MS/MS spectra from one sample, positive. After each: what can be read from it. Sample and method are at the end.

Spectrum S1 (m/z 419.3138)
[41.0376,7] "C3H5+"; [43.0541,59] "C3H7+"; [57.0693,44] "C4H9+"; [71.0853,19] "C5H11+"; [85.0994,9]; [93.0333,6] "C6H5O+"; [149.0235,100] "C8H5O3+"
Result: C26H43O4+; most likely C26H42O4 as [M+H]+. No structure assigned. RT 8.8 min.
Ranked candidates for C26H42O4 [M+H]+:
Diisononyl phthalate, CC(C)CCCCCCOC(=O)c1ccccc1C(=O)OCCCCCCC(C)C, p=30%
Bis(3,5,5-trimethylhexyl) phthalate, CC(CCOC(=O)c1ccccc1C(=O)OCCC(C)CC(C)(C)C)CC(C)(C)C, p=8%
other, p=62%

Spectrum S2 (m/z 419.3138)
[43.0537,53] "C3H7+"; [57.0692,39] "C4H9+"; [71.0853,35] "C5H11+"; [85.1001,10]; [121.0288,4] "C7H5O2+"; [149.0227,100] "C8H5O3+"
Result: C26H43O4+; most likely C26H42O4 as [M+H]+. No structure assigned. RT 8.7 min.
Ranked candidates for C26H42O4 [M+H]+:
Diisononyl phthalate, CC(C)CCCCCCOC(=O)c1ccccc1C(=O)OCCCCCCC(C)C, p=30%
Bis(3,5,5-trimethylhexyl) phthalate, CC(CCOC(=O)c1ccccc1C(=O)OCCC(C)CC(C)(C)C)CC(C)(C)C, p=8%
other, p=62%

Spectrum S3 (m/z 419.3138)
[41.0374,8]; [43.0537,74] "C3H7+"; [57.0686,39]; [71.0852,61] "C5H11+"; [85.0991,4]; [93.0331,8] "C6H5O+"; [149.0226,100] "C8H5O3+"; [150.0257,5]
Result: C26H43O4+; most likely C26H42O4 as [M+H]+. No structure assigned. Likely class: Benzene and substituted derivatives. RT 8.6 min.
Ranked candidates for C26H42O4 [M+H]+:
Diisononyl phthalate, CC(C)CCCCCCOC(=O)c1ccccc1C(=O)OCCCCCCC(C)C, p=30%
Bis(3,5,5-trimethylhexyl) phthalate, CC(CCOC(=O)c1ccccc1C(=O)OCCC(C)CC(C)(C)C)CC(C)(C)C, p=8%
other, p=62%

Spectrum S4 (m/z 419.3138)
[43.0538,37] "C3H7+"; [57.0692,26] "C4H9+"; [71.0853,29] "C5H11+"; [85.1003,6] "C6H13+"; [121.0273,7]; [149.0224,100] "C8H5O3+"
Result: C26H43O4+; most likely C26H42O4 as [M+H]+. No structure assigned. RT 8.7 min.
Ranked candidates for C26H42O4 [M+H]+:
Diisononyl phthalate, CC(C)CCCCCCOC(=O)c1ccccc1C(=O)OCCCCCCC(C)C, p=30%
Bis(3,5,5-trimethylhexyl) phthalate, CC(CCOC(=O)c1ccccc1C(=O)OCCC(C)CC(C)(C)C)CC(C)(C)C, p=8%
other, p=62%

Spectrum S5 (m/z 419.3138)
[43.0538,34] "C3H7+"; [57.0691,42] "C4H9+"; [71.0853,33] "C5H11+"; [85.1010,6] "C6H13+"; [121.0279,8] "C7H5O2+"; [149.0228,100] "C8H5O3+"
Result: C26H43O4+; most likely C26H42O4 as [M+H]+. No structure assigned. RT 8.7 min.
Ranked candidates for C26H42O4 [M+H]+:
Diisononyl phthalate, CC(C)CCCCCCOC(=O)c1ccccc1C(=O)OCCCCCCC(C)C, p=30%
CC(C)CCCCCCCOC(=O)c1ccccc1C(=O)OCCCCCC(C)C, p=6%
Dinonyl phthalate, CCCCCCCCCOC(=O)c1ccccc1C(=O)OCCCCCCCCC, p=5%
Bis(3,5,5-trimethylhexyl) phthalate, CC(CCOC(=O)c1ccccc1C(=O)OCCC(C)CC(C)(C)C)CC(C)(C)C, p=5%
CC(C)CCCCCCCCOC(=O)c1ccccc1C(=O)OCCCCC(C)C, p=4%
other, p=50%

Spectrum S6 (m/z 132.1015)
[43.0544,13] "C3H7+ (loss of C3H7NO2)"; [44.0488,100] "C2H6N+ (loss of C4H8O2)"; [58.0651,15] "C3H8N+ (loss of C3H6O2)"; [62.9819,12]; [69.0690,27] "C5H9+ (loss of CH5NO2)"
Result: C6H14NO2+; most likely C6H13NO2 as [M+H]+. No structure assigned. RT 6.6 min.
Ranked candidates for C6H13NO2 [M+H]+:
Isoleucine, CCC(C)C(N)C(=O)O, p=26%
Leucine, CC(C)CC(N)C(=O)O, p=23%
other, p=51%

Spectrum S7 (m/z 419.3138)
[41.0377,8] "C3H5+"; [43.0541,66] "C3H7+"; [57.0691,68] "C4H9+"; [65.0379,4] "C5H5+"; [71.0852,50] "C5H11+"; [85.1016,11] "C6H13+"; [149.0229,100] "C8H5O3+"
Result: C26H43O4+; most likely C26H42O4 as [M+H]+. No structure assigned. RT 8.6 min.
Ranked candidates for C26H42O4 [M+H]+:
Diisononyl phthalate, CC(C)CCCCCCOC(=O)c1ccccc1C(=O)OCCCCCCC(C)C, p=30%
Bis(3,5,5-trimethylhexyl) phthalate, CC(CCOC(=O)c1ccccc1C(=O)OCCC(C)CC(C)(C)C)CC(C)(C)C, p=8%
other, p=62%

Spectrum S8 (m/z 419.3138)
[43.0538,48] "C3H7+"; [57.0691,41] "C4H9+"; [71.0854,40] "C5H11+"; [85.1001,16]; [149.0228,100] "C8H5O3+"
Result: C26H43O4+; most likely C26H42O4 as [M+H]+. No structure assigned. RT 8.6 min.
Ranked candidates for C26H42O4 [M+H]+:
Diisononyl phthalate, CC(C)CCCCCCOC(=O)c1ccccc1C(=O)OCCCCCCC(C)C, p=30%
Bis(3,5,5-trimethylhexyl) phthalate, CC(CCOC(=O)c1ccccc1C(=O)OCCC(C)CC(C)(C)C)CC(C)(C)C, p=8%
other, p=62%

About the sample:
Organism: Penicillium atrosanguineum
MS platform: 6545 Q-TOF LC/MS
Study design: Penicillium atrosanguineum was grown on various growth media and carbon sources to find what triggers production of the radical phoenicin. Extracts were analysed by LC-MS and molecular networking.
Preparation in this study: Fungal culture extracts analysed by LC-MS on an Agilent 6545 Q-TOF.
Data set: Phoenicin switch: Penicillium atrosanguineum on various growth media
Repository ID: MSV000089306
